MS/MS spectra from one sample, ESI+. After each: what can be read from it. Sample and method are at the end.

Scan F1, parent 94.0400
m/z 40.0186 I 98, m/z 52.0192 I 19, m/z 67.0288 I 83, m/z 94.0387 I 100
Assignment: Likely formula C4H3N3 ([M+H]+, ion C4H4N3+). It comes off at 83.5 min.
Assigned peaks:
- 40.0186 = C2H2N+
- 67.0288 = C3H3N2+
- 94.0387 = C4H4N3+ (precursor)

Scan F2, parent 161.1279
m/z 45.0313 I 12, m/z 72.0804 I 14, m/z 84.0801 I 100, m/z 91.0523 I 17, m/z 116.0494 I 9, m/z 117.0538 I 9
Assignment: Composition C7H17N2O2+; not identified further. It comes off at 43.6 min.
Assigned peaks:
- 72.0804 = C4H10N+
- 84.0801 = C5H10N+

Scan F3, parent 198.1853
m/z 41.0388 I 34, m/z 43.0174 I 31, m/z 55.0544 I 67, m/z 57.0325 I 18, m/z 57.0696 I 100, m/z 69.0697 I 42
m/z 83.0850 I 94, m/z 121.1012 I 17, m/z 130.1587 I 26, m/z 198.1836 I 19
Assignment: Likely formula C12H23NO ([M+H]+, ion C12H24NO+). Class: Piperidines. It comes off at 102.1 min.
Assigned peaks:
- 41.0388 = C3H5+
- 43.0174 = C2H3O+
- 55.0544 = C4H7+
- 57.0325 = C3H5O+
- 57.0696 = C4H9+
- 69.0697 = C5H9+
- 83.0850 = C6H11+
- 121.1012 = C9H13+
- 130.1587 = C8H20N+
- 198.1836 = C12H24NO+ (precursor)
Candidates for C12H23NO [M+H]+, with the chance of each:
- Azacyclotridecan-2-one, O=C1CCCCCCCCCCCN1: 0.48
- N-dec-9-enylacetamide, C=CCCCCCCCCNC(C)=O: 0.04
- none of these: 0.48

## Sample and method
Sample origin: Homo sapiens
MS platform: 6545 Q-TOF LC/MS
Dose: 10 uL injection
Study: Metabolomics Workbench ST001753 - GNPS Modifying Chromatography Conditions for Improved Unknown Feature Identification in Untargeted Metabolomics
Keywords: GNPS
